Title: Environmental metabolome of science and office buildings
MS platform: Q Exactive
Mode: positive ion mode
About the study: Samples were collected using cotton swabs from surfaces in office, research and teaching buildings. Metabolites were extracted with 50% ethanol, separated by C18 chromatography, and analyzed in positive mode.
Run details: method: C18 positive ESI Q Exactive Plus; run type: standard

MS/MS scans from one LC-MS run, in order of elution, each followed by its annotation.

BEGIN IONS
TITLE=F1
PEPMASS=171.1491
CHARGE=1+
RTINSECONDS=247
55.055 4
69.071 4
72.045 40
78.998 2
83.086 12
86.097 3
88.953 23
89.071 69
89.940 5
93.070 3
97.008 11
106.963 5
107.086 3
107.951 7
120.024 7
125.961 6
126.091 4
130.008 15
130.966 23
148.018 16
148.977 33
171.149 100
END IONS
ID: Ion formula C9H19N2O+; adduct and structure open. (p = 0.96).
Peaks: m/z 55.055 C4H7+; m/z 69.071 C5H9+; m/z 72.045 C3H6NO+ (loss of C6H13N); m/z 83.086 C6H11+ (loss of C3H8N2O); m/z 86.097 C5H12N+ (loss of C4H7NO); m/z 89.071 C3H9N2O+ (loss of C6H10); m/z 107.086 C8H11+ (loss of CH8N2O); m/z 126.091 C7H12NO+ (loss of C2H7N); m/z 171.149 C9H19N2O+ precursor
Structure candidates for C9H18N2O [M+H]+, most likely first: 3-Cyclohexyl-1,1-dimethylurea, CN(C)C(=O)NC1CCCCC1, p=37%; something else, p=63%

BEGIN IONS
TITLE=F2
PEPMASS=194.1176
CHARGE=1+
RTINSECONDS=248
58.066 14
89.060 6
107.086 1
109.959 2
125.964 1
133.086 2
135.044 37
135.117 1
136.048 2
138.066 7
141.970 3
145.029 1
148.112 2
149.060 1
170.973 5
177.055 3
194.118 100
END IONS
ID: Ion formula C11H16NO2+; adduct and structure open. (p = 1.00).
Peaks: m/z 58.066 C3H8N+; m/z 135.044 C8H7O2+ (loss of C3H9N); m/z 148.112 C10H14N+ (loss of CH2O2); m/z 194.118 C11H16NO2+ precursor
Structure candidates for C11H16NO2 [M]+, most likely first: (4-carboxyphenyl)methyl-trimethylazanium, C[N+](C)(C)Cc1ccc(C(=O)O)cc1, p=15%; something else, p=85%

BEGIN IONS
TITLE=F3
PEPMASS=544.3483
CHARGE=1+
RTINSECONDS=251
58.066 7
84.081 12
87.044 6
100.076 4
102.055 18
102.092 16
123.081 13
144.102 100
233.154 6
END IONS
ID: Ion formula C28H50NO9+; adduct and structure open. (p = 1.00).
Peaks: m/z 58.066 C3H8N+; m/z 84.081 C5H10N+; m/z 87.044 C4H7O2+; m/z 102.055 C4H8NO2+; m/z 102.092 C5H12NO+; m/z 123.081 C8H11O+; m/z 144.102 C7H14NO2+; m/z 233.154 C15H21O2+

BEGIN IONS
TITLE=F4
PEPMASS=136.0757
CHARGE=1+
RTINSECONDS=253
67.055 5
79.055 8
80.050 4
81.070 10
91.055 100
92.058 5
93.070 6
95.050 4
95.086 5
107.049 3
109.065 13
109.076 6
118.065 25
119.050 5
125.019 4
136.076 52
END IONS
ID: Ion formula C8H10NO+; adduct and structure open. (p = 1.00).
Peaks: m/z 67.055 C5H7+ (loss of C3H3NO); m/z 79.055 C6H7+ (loss of C2H3NO); m/z 80.050 C5H6N+ (loss of C3H4O); m/z 81.070 C6H9+ (loss of C2HNO); m/z 91.055 C7H7+ (loss of CH3NO); m/z 93.070 C7H9+ (loss of HNCO); m/z 109.065 C7H9O+ (loss of HCN); m/z 118.065 C8H8N+ (loss of H2O); m/z 119.050 C8H7O+ (loss of NH3); m/z 136.076 C8H10NO+ precursor

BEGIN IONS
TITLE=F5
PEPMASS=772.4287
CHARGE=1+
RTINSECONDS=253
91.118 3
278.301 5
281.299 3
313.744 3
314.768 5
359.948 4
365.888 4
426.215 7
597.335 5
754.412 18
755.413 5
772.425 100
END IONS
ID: Unknown.

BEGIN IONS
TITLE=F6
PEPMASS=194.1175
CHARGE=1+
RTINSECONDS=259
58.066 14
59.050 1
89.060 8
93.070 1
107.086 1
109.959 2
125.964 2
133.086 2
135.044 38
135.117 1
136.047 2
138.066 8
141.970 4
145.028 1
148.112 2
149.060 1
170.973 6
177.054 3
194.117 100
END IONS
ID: Ion formula C11H16NO2+; adduct and structure open. (p = 0.97).
Peaks: m/z 58.066 C3H8N+; m/z 135.044 C8H7O2+ (loss of C3H9N); m/z 148.112 C10H14N+ (loss of CH2O2); m/z 194.117 C11H16NO2+ precursor

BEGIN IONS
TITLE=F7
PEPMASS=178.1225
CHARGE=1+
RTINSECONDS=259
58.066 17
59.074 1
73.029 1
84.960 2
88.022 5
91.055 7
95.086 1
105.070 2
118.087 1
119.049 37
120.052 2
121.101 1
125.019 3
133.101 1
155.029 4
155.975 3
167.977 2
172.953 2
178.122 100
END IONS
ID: Ion formula C11H16NO+; adduct and structure open. (p = 1.00).
Peaks: m/z 58.066 C3H8N+; m/z 91.055 C7H7+ (loss of C4H9NO); m/z 105.070 C8H9+ (loss of C3H7NO); m/z 119.049 C8H7O+ (loss of C3H9N); m/z 178.122 C11H16NO+ precursor
Structure candidates for C11H16NO [M]+, most likely first: (3-formylphenyl)methyl-trimethylazanium, C[N+](C)(C)Cc1cccc(C=O)c1, p=34%; (2-formylphenyl)methyl-trimethylazanium, C[N+](C)(C)Cc1ccccc1C=O, p=27%; trimethyl(phenacyl)azanium, C[N+](C)(C)CC(=O)c1ccccc1, p=16%; (4-formylphenyl)methyl-trimethylazanium, C[N+](C)(C)Cc1ccc(C=O)cc1, p=4%; something else, p=19%

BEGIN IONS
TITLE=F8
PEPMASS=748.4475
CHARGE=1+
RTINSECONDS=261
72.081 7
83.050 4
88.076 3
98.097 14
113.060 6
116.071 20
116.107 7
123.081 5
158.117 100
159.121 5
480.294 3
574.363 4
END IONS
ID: Likely formula C37H65NO14 ([M+H]+, ion C37H66NO14+). Class: Organooxygen compounds. (p = 0.95).
Peaks: m/z 72.081 C4H10N+; m/z 98.097 C6H12N+; m/z 113.060 C6H9O2+; m/z 116.071 C5H10NO2+; m/z 116.107 C6H14NO+; m/z 123.081 C8H11O+; m/z 158.117 C8H16NO2+
Structure candidates for C37H65NO14 [M+H]+, most likely first: erythromycin E, CCC1OC(=O)C2COC3(CC(C)(OC)C(O)C(C)O3)OC2C(C)C(OC2OC(C)CC(N(C)C)C2O)C(C)(O)CC(C)C(=O)C(C)C(O)C1(C)O, p=49%; something else, p=51%

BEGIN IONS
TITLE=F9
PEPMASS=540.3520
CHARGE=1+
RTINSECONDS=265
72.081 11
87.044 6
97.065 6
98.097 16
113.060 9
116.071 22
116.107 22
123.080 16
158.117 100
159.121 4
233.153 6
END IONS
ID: Ion formula C29H50NO8+; adduct and structure open. Class: Organooxygen compounds. (p = 1.00).
Peaks: m/z 72.081 C4H10N+; m/z 87.044 C4H7O2+; m/z 97.065 C6H9O+; m/z 98.097 C6H12N+; m/z 113.060 C6H9O2+; m/z 116.071 C5H10NO2+; m/z 116.107 C6H14NO+; m/z 123.080 C8H11O+; m/z 158.117 C8H16NO2+; m/z 233.153 C15H21O2+

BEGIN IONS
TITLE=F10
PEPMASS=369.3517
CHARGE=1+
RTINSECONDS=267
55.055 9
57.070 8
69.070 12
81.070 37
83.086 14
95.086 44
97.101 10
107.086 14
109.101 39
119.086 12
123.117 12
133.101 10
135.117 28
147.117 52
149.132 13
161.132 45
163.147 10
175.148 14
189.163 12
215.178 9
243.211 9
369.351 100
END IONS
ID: Ion formula C27H45+; adduct and structure open. Class: Steroids and steroid derivatives. (p = 1.00).
Peaks: m/z 55.055 C4H7+; m/z 57.070 C4H9+; m/z 69.070 C5H9+; m/z 81.070 C6H9+; m/z 83.086 C6H11+; m/z 95.086 C7H11+; m/z 97.101 C7H13+; m/z 107.086 C8H11+; m/z 109.101 C8H13+; m/z 119.086 C9H11+; m/z 123.117 C9H15+; m/z 133.101 C10H13+; m/z 135.117 C10H15+; m/z 147.117 C11H15+; m/z 149.132 C11H17+; m/z 161.132 C12H17+; m/z 163.147 C12H19+; m/z 175.148 C13H19+; m/z 243.211 C18H27+; m/z 369.351 C27H45+ precursor

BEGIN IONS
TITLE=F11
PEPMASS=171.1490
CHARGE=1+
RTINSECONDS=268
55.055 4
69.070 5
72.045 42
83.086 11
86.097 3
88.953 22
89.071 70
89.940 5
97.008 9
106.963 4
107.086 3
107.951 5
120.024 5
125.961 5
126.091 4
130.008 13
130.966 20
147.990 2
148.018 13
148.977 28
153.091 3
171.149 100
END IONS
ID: Ion formula C9H19N2O+; adduct and structure open. (p = 0.96).
Peaks: m/z 55.055 C4H7+; m/z 69.070 C5H9+; m/z 72.045 C3H6NO+ (loss of C6H13N); m/z 83.086 C6H11+ (loss of C3H8N2O); m/z 86.097 C5H12N+ (loss of C4H7NO); m/z 89.071 C3H9N2O+ (loss of C6H10); m/z 107.086 C8H11+ (loss of CH8N2O); m/z 126.091 C7H12NO+ (loss of C2H7N); m/z 171.149 C9H19N2O+ precursor
Structure candidates for C9H18N2O [M+H]+, most likely first: 3-Cyclohexyl-1,1-dimethylurea, CN(C)C(=O)NC1CCCCC1, p=37%; something else, p=63%

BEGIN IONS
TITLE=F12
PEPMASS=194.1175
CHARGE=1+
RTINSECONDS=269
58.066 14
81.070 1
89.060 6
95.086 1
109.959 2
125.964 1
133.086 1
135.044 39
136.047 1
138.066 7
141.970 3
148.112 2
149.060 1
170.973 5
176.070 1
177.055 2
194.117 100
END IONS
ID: Ion formula C11H16NO2+; adduct and structure open. (p = 0.97).
Peaks: m/z 58.066 C3H8N+; m/z 135.044 C8H7O2+ (loss of C3H9N); m/z 148.112 C10H14N+ (loss of CH2O2); m/z 194.117 C11H16NO2+ precursor

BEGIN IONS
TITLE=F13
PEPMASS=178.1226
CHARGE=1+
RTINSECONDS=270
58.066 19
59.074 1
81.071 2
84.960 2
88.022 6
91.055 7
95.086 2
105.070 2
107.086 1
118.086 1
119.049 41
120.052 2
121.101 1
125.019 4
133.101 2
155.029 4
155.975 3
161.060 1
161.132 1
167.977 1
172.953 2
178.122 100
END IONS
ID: Ion formula C11H16NO+; adduct and structure open. (p = 1.00).
Peaks: m/z 58.066 C3H8N+; m/z 91.055 C7H7+ (loss of C4H9NO); m/z 119.049 C8H7O+ (loss of C3H9N); m/z 178.122 C11H16NO+ precursor
Structure candidates for C11H16NO [M]+, most likely first: (3-formylphenyl)methyl-trimethylazanium, C[N+](C)(C)Cc1cccc(C=O)c1, p=34%; (2-formylphenyl)methyl-trimethylazanium, C[N+](C)(C)Cc1ccccc1C=O, p=27%; trimethyl(phenacyl)azanium, C[N+](C)(C)CC(=O)c1ccccc1, p=16%; (4-formylphenyl)methyl-trimethylazanium, C[N+](C)(C)Cc1ccc(C=O)cc1, p=4%; something else, p=19%

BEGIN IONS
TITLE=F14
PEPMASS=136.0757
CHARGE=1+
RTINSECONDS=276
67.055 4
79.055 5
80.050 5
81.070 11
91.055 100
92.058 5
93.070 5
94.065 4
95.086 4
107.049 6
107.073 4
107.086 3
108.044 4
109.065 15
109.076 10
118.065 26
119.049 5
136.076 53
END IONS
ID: Ion formula C8H10NO+; adduct and structure open. (p = 1.00).
Peaks: m/z 79.055 C6H7+ (loss of C2H3NO); m/z 80.050 C5H6N+ (loss of C3H4O); m/z 81.070 C6H9+ (loss of C2HNO); m/z 91.055 C7H7+ (loss of CH3NO); m/z 93.070 C7H9+ (loss of HNCO); m/z 94.065 C6H8N+ (loss of C2H2O); m/z 107.049 C7H7O+ (loss of CH3N); m/z 109.065 C7H9O+ (loss of HCN); m/z 118.065 C8H8N+ (loss of H2O); m/z 119.049 C8H7O+ (loss of NH3); m/z 136.076 C8H10NO+ precursor

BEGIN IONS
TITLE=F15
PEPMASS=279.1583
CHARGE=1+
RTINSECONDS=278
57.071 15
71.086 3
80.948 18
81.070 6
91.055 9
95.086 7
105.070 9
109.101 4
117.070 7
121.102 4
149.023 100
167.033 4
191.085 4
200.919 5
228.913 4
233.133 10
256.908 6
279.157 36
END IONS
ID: Likely formula C16H22O4 ([M+H]+, ion C16H23O4+). (p = 0.91).
Peaks: m/z 57.071 C4H9+; m/z 81.070 C6H9+; m/z 91.055 C7H7+; m/z 95.086 C7H11+; m/z 105.070 C8H9+; m/z 117.070 C9H9+; m/z 149.023 C8H5O3+; m/z 279.157 C16H23O4+ precursor
Structure candidates for C16H22O4 [M+H]+, most likely first: Dibutyl phthalate, CCCCOC(=O)c1ccccc1C(=O)OCCCC, p=13%; Diisobutyl phthalate, CC(C)COC(=O)c1ccccc1C(=O)OCC(C)C, p=5%; O=C1CCC2(CC1)OOC1(O2)C2CC3CC(C2)CC1C3, p=4%; MEHP, CCCCC(CC)COC(=O)c1ccccc1C(=O)O, p=3%; something else, p=75%

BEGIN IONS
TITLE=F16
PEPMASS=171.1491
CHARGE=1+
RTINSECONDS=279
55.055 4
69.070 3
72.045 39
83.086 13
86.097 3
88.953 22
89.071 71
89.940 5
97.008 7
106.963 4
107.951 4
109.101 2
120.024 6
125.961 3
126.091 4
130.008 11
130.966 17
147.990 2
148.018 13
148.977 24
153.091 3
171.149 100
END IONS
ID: Ion formula C9H19N2O+; adduct and structure open. (p = 0.96).
Peaks: m/z 55.055 C4H7+; m/z 72.045 C3H6NO+ (loss of C6H13N); m/z 83.086 C6H11+ (loss of C3H8N2O); m/z 89.071 C3H9N2O+ (loss of C6H10); m/z 126.091 C7H12NO+ (loss of C2H7N); m/z 171.149 C9H19N2O+ precursor
Structure candidates for C9H18N2O [M+H]+, most likely first: 3-Cyclohexyl-1,1-dimethylurea, CN(C)C(=O)NC1CCCCC1, p=37%; something else, p=63%

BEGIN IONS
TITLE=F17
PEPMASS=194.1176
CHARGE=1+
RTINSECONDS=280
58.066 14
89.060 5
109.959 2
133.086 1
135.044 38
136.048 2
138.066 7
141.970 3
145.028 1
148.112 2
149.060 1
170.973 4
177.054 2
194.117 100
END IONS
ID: Ion formula C11H16NO2+; adduct and structure open. (p = 0.97).
Peaks: m/z 58.066 C3H8N+; m/z 135.044 C8H7O2+ (loss of C3H9N); m/z 148.112 C10H14N+ (loss of CH2O2); m/z 194.117 C11H16NO2+ precursor

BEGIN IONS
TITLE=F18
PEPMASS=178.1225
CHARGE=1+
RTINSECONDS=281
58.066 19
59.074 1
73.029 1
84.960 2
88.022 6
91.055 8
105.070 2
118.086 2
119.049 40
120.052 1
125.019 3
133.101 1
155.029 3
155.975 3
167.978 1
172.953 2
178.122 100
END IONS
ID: Ion formula C11H16NO+; adduct and structure open. (p = 1.00).
Peaks: m/z 58.066 C3H8N+; m/z 91.055 C7H7+ (loss of C4H9NO); m/z 105.070 C8H9+ (loss of C3H7NO); m/z 119.049 C8H7O+ (loss of C3H9N); m/z 178.122 C11H16NO+ precursor
Structure candidates for C11H16NO [M]+, most likely first: (3-formylphenyl)methyl-trimethylazanium, C[N+](C)(C)Cc1cccc(C=O)c1, p=34%; (2-formylphenyl)methyl-trimethylazanium, C[N+](C)(C)Cc1ccccc1C=O, p=27%; trimethyl(phenacyl)azanium, C[N+](C)(C)CC(=O)c1ccccc1, p=16%; (4-formylphenyl)methyl-trimethylazanium, C[N+](C)(C)Cc1ccc(C=O)cc1, p=4%; something else, p=19%

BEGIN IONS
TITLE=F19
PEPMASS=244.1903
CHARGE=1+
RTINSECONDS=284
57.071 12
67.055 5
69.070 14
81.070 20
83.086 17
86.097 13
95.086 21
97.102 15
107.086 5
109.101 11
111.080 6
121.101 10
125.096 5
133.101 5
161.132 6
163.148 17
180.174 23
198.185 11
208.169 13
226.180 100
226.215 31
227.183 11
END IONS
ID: Likely formula C13H25NO3 ([M+H]+, ion C13H26NO3+). (p = 0.95).
Peaks: m/z 57.071 C4H9+; m/z 67.055 C5H7+; m/z 69.070 C5H9+; m/z 81.070 C6H9+; m/z 83.086 C6H11+; m/z 86.097 C5H12N+; m/z 95.086 C7H11+; m/z 97.102 C7H13+; m/z 107.086 C8H11+; m/z 109.101 C8H13+; m/z 111.080 C7H11O+; m/z 121.101 C9H13+; m/z 125.096 C8H13O+; m/z 133.101 C10H13+; m/z 161.132 C12H17+ (loss of CH9NO3); m/z 163.148 C12H19+ (loss of CH7NO3); m/z 180.174 C12H22N+ (loss of CH2O2 + H2O); m/z 198.185 C12H24NO+ (loss of CH2O2); m/z 208.169 C13H22NO+ (loss of 2 H2O); m/z 226.180 C13H24NO2+ (loss of H2O)
Structure candidates for C13H25NO3 [M+H]+, most likely first: 13-amino-13-oxotridecanoic acid, NC(=O)CCCCCCCCCCCC(=O)O (in silico), p=21%; something else, p=79%

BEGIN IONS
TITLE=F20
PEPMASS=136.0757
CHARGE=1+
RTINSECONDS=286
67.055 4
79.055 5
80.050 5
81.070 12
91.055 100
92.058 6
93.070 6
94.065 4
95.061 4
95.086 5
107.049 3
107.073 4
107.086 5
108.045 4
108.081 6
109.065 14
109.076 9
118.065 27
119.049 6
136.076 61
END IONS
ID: Ion formula C8H10NO+; adduct and structure open. (p = 1.00).
Peaks: m/z 67.055 C5H7+ (loss of C3H3NO); m/z 79.055 C6H7+ (loss of C2H3NO); m/z 80.050 C5H6N+ (loss of C3H4O); m/z 81.070 C6H9+ (loss of C2HNO); m/z 91.055 C7H7+ (loss of CH3NO); m/z 93.070 C7H9+ (loss of HNCO); m/z 108.045 C6H6NO+ (loss of C2H4); m/z 108.081 C7H10N+ (loss of CO); m/z 109.065 C7H9O+ (loss of HCN); m/z 118.065 C8H8N+ (loss of H2O); m/z 119.049 C8H7O+ (loss of NH3); m/z 136.076 C8H10NO+ precursor

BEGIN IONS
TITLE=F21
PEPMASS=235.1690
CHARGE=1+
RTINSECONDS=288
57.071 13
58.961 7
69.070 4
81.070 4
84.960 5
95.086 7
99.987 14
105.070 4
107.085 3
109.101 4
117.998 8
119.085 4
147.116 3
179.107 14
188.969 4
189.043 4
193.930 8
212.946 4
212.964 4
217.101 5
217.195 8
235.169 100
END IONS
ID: Likely formula C15H22O2 ([M+H]+, ion C15H23O2+). (p = 0.92).
Peaks: m/z 57.071 C4H9+; m/z 69.070 C5H9+; m/z 81.070 C6H9+; m/z 95.086 C7H11+; m/z 105.070 C8H9+; m/z 107.085 C8H11+; m/z 109.101 C8H13+; m/z 119.085 C9H11+; m/z 147.116 C11H15+ (loss of C4H8O2); m/z 179.107 C11H15O2+ (loss of C4H8); m/z 235.169 C15H23O2+ precursor

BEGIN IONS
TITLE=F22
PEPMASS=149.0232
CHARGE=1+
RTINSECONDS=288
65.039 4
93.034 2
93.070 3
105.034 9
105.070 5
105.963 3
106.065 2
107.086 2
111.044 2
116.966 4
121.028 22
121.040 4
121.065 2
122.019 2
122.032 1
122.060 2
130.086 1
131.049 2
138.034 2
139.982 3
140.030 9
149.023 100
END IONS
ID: Ion formula C8H5O3+; adduct and structure open. Possibly formed in the source. (p = 1.00).
Peaks: m/z 65.039 C5H5+ (loss of C3O3); m/z 93.034 C6H5O+ (loss of C2O2); m/z 105.034 C7H5O+ (loss of CO2); m/z 121.028 C7H5O2+ (loss of CO); m/z 149.023 C8H5O3+ precursor

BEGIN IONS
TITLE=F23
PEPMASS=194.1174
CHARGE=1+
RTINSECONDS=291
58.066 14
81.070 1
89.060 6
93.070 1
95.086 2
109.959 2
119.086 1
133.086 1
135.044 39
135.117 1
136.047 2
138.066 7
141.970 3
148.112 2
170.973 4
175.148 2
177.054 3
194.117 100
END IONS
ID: Ion formula C11H16NO2+; adduct and structure open. (p = 0.97).
Peaks: m/z 58.066 C3H8N+; m/z 95.086 C7H11+ (loss of C4H5NO2); m/z 135.044 C8H7O2+ (loss of C3H9N); m/z 148.112 C10H14N+ (loss of CH2O2); m/z 194.117 C11H16NO2+ precursor

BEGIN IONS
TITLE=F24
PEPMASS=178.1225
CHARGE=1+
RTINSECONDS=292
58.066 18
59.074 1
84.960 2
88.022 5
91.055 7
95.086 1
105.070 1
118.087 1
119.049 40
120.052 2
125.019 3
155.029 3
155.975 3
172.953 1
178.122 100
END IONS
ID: Ion formula C11H16NO+; adduct and structure open. (p = 1.00).
Peaks: m/z 58.066 C3H8N+; m/z 91.055 C7H7+ (loss of C4H9NO); m/z 119.049 C8H7O+ (loss of C3H9N); m/z 178.122 C11H16NO+ precursor
Structure candidates for C11H16NO [M]+, most likely first: (3-formylphenyl)methyl-trimethylazanium, C[N+](C)(C)Cc1cccc(C=O)c1, p=34%; (2-formylphenyl)methyl-trimethylazanium, C[N+](C)(C)Cc1ccccc1C=O, p=27%; trimethyl(phenacyl)azanium, C[N+](C)(C)CC(=O)c1ccccc1, p=16%; (4-formylphenyl)methyl-trimethylazanium, C[N+](C)(C)Cc1ccc(C=O)cc1, p=4%; something else, p=19%

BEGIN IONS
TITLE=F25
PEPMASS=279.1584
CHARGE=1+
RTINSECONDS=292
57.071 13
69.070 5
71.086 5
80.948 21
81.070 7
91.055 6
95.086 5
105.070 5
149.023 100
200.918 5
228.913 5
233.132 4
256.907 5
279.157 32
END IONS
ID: Likely formula C16H22O4 ([M+H]+, ion C16H23O4+). (p = 0.92).
Peaks: m/z 57.071 C4H9+; m/z 69.070 C5H9+; m/z 71.086 C5H11+; m/z 81.070 C6H9+; m/z 91.055 C7H7+; m/z 95.086 C7H11+; m/z 105.070 C8H9+; m/z 149.023 C8H5O3+; m/z 279.157 C16H23O4+ precursor
Structure candidates for C16H22O4 [M+H]+, most likely first: Dibutyl phthalate, CCCCOC(=O)c1ccccc1C(=O)OCCCC, p=13%; Diisobutyl phthalate, CC(C)COC(=O)c1ccccc1C(=O)OCC(C)C, p=5%; O=C1CCC2(CC1)OOC1(O2)C2CC3CC(C2)CC1C3, p=4%; MEHP, CCCCC(CC)COC(=O)c1ccccc1C(=O)O, p=3%; something else, p=75%
